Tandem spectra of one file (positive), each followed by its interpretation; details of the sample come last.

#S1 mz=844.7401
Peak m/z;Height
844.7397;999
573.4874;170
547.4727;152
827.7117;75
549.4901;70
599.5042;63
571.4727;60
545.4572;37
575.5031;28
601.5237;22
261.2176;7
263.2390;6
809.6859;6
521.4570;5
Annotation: Level 3: TG 50:4 | C53H94O6 | [M+NH4]+. It comes off at 596 s.
Assigned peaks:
- 844.7397: C53H98NO6+ (precursor)
- 827.7117: C53H95O6+
- 601.5237: C39H69O4+
- 599.5042: C39H67O4+
- 575.5031: C37H67O4+
- 573.4874: C37H65O4+
- 571.4727: C37H63O4+
- 549.4901: C35H65O4+
- 547.4727: C35H63O4+
- 545.4572: C35H61O4+

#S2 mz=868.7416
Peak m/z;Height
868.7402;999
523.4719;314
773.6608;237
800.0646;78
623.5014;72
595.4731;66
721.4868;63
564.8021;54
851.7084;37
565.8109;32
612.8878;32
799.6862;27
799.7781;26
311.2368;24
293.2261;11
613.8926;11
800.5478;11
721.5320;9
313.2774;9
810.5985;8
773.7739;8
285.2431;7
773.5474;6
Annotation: Lipid: TG 52:6 (C55H94O6, [M+NH4]+). It comes off at 600 s.
Assigned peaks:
- 868.7402: C55H98NO6+ (precursor)
- 851.7084: C55H95O6+
- 799.6862: C51H91O6+
- 773.6608: C49H89O6+
- 623.5014: C41H67O4+
- 595.4731: C39H63O4+
- 523.4719: C33H63O4+
- 311.2368: C22H31O+

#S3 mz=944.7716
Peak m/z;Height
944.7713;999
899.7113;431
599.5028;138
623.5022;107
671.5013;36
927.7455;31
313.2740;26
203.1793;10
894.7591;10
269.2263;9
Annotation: triacylglycerol; TG 58:10; C61H98O6; [M+NH4]+. It comes off at 603 s.
Assigned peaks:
- 944.7713: C61H102NO6+ (precursor)
- 927.7455: C61H99O6+
- 899.7113: C59H95O6+
- 671.5013: C45H67O4+
- 623.5022: C41H67O4+
- 599.5028: C39H67O4+
- 313.2740: C19H37O3+

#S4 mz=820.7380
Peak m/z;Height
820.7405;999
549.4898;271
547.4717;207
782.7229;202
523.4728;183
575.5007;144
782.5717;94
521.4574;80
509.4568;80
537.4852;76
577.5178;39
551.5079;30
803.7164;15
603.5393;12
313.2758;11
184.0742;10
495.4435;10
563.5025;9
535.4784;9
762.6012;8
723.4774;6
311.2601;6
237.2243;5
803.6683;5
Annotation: Composition C51H98NO6+; not identified further. Likely class: Glycerolipids. It comes off at 606 s.
Assigned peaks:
- 820.7405: C51H98NO6+ (precursor)
- 803.7164: C51H95O6+
- 782.7229: C48H96NO6+
- 603.5393: C39H71O4+
- 577.5178: C37H69O4+
- 575.5007: C37H67O4+
- 551.5079: C35H67O4+
- 549.4898: C35H65O4+
- 547.4717: C35H63O4+
- 537.4852: C34H65O4+
- 523.4728: C33H63O4+
- 521.4574: C33H61O4+
- 509.4568: C32H61O4+
- 313.2758: C19H37O3+

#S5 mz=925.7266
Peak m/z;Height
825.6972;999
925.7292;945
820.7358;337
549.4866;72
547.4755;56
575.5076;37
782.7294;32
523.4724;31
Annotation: Best ion formula, uncertain: C59H98NaO6+. It comes off at 607 s.

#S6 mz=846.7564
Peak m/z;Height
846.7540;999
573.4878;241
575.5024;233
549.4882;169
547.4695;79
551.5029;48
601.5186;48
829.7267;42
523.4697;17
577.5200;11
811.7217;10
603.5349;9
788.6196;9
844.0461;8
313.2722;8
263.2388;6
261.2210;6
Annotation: Lipid: TG 50:3 (C53H96O6, [M+NH4]+). It comes off at 609 s.
Assigned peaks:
- 846.7540: C53H100NO6+ (precursor)
- 829.7267: C53H97O6+
- 811.7217: C53H95O5+
- 601.5186: C39H69O4+
- 577.5200: C37H69O4+
- 575.5024: C37H67O4+
- 573.4878: C37H65O4+
- 551.5029: C35H67O4+
- 549.4882: C35H65O4+
- 547.4695: C35H63O4+
- 523.4697: C33H63O4+

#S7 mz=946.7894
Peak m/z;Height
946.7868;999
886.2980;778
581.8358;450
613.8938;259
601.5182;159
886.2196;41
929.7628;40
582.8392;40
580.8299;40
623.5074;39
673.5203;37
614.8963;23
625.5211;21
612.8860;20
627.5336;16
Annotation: Lipid: TG 58:9 (C61H100O6, [M+NH4]+). It comes off at 610 s.
Assigned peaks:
- 946.7868: C61H104NO6+ (precursor)
- 929.7628: C61H101O6+
- 673.5203: C45H69O4+
- 623.5074: C41H67O4+
- 601.5182: C39H69O4+

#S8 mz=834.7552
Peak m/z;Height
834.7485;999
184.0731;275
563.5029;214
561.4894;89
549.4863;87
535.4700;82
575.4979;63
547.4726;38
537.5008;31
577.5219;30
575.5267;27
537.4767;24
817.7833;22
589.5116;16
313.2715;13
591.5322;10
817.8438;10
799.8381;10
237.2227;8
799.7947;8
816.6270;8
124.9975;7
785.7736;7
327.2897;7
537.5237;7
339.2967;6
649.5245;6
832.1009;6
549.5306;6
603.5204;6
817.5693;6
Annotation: Precursor ion composition C52H100NO6+; no structure assigned. It comes off at 614 s.
Assigned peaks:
- 834.7485: C52H100NO6+ (precursor)
- 577.5219: C37H69O4+
- 575.5267: C34H71O6+
- 563.5029: C36H67O4+
- 561.4894: C36H65O4+
- 549.4863: C35H65O4+
- 547.4726: C35H63O4+
- 535.4700: C34H63O4+

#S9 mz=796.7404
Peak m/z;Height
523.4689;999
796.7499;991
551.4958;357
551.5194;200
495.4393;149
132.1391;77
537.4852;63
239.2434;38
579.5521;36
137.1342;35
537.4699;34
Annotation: The ion is best explained as C49H98NO6+. It comes off at 619 s.
Assigned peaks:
- 796.7499: C49H98NO6+ (precursor)
- 537.4852: C34H65O4+
- 523.4689: C33H63O4+
- 495.4393: C31H59O4+
- 132.1391: C7H18NO+

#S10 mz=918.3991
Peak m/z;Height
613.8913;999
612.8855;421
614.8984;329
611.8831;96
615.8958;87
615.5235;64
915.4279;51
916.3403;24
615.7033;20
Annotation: No confident match or formula. It comes off at 625 s.

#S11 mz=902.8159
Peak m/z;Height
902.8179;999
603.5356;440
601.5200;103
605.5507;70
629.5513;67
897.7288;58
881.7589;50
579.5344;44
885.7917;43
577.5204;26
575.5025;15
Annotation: Lipid: TG 54:3 (C57H104O6, [M+NH4]+). It comes off at 637 s.
Assigned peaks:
- 902.8179: C57H108NO6+ (precursor)
- 885.7917: C57H105O6+
- 629.5513: C41H73O4+
- 605.5507: C39H73O4+
- 603.5356: C39H71O4+
- 601.5200: C39H69O4+
- 579.5344: C37H71O4+
- 577.5204: C37H69O4+

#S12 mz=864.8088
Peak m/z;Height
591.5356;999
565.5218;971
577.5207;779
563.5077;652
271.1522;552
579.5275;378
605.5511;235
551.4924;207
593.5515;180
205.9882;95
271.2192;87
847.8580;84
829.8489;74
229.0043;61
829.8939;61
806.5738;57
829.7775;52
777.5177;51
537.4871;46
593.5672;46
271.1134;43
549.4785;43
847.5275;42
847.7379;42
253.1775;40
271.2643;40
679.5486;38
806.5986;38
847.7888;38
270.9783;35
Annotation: Composition C54H106NO6+; not identified further. Likely class: Glycerolipids. It comes off at 641 s.
Assigned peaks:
- 605.5511: C39H73O4+
- 593.5515: C38H73O4+
- 591.5356: C38H71O4+
- 577.5207: C37H69O4+
- 565.5218: C36H69O4+
- 563.5077: C36H67O4+
- 537.4871: C34H65O4+
- 271.2643: C17H35O2+

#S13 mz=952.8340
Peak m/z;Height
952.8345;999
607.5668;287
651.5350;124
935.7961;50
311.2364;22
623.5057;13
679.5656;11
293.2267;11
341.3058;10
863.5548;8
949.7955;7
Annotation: Lipid: TG 58:6 (C61H106O6, [M+NH4]+). It comes off at 643 s.
Assigned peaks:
- 952.8345: C61H110NO6+ (precursor)
- 651.5350: C43H71O4+
- 623.5057: C41H67O4+
- 607.5668: C39H75O4+
- 311.2364: C22H31O+

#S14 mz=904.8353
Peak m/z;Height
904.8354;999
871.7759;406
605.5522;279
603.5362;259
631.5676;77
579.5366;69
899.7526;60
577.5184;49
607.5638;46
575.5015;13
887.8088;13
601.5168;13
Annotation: [M+NH4]+ of TG 54:2, C57H106O6 (rule-based lipid annotation). It comes off at 649 s.
Assigned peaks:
- 904.8354: C57H110NO6+ (precursor)
- 631.5676: C41H75O4+
- 607.5638: C39H75O4+
- 605.5522: C39H73O4+
- 603.5362: C39H71O4+
- 579.5366: C37H71O4+
- 577.5184: C37H69O4+

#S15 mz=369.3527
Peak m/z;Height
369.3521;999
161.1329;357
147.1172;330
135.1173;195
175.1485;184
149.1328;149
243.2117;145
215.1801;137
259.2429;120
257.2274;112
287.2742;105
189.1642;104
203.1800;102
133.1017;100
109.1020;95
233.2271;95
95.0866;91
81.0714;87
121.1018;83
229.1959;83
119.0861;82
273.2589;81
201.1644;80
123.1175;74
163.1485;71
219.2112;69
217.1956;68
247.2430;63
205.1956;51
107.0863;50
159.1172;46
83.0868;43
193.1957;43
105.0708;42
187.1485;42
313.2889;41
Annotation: Composition C27H45+; not identified further. Likely class: Steroids and steroid derivatives. It comes off at 663 s.
Assigned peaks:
- 369.3521: C27H45+ (precursor)
- 313.2889: C23H37+
- 287.2742: C21H35+
- 273.2589: C20H33+
- 259.2429: C19H31+
- 257.2274: C19H29+
- 247.2430: C18H31+
- 243.2117: C18H27+
- 233.2271: C17H29+
- 229.1959: C17H25+
- 219.2112: C16H27+
- 217.1956: C16H25+
- 215.1801: C16H23+
- 205.1956: C15H25+
- 203.1800: C15H23+
- 201.1644: C15H21+
- 193.1957: C14H25+
- 189.1642: C14H21+
- 187.1485: C14H19+
- 175.1485: C13H19+
- 163.1485: C12H19+
- 161.1329: C12H17+
- 159.1172: C12H15+
- 149.1328: C11H17+
- 147.1172: C11H15+
- 135.1173: C10H15+
- 133.1017: C10H13+
- 123.1175: C9H15+
- 121.1018: C9H13+
- 119.0861: C9H11+
- 109.1020: C8H13+
- 107.0863: C8H11+
- 105.0708: C8H9+
- 95.0866: C7H11+
- 83.0868: C6H11+
- 81.0714: C6H9+

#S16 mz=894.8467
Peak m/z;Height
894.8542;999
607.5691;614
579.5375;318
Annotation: Likely formula C56H108O6 ([M+NH4]+, ion C56H112NO6+). Likely class: Glycerolipids. It comes off at 668 s.
Assigned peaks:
- 894.8542: C56H112NO6+ (precursor)
- 607.5691: C39H75O4+
- 579.5375: C37H71O4+

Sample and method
Organism or sample type: Mus musculus
Sex: male
Material: retinal tissue
Method: QTOF positive mode
Time: 1 year old
Genotype: ABCA1/ABCG1 double knockout, RPE specific (Tyrosinase Cre)
Title: Metabolomics Workbench ST000681 - GNPS - Retinal tissue knockout to study efflux of cholesterol (AGCA1/G1 double KO - TY and LysM cre)
Accession: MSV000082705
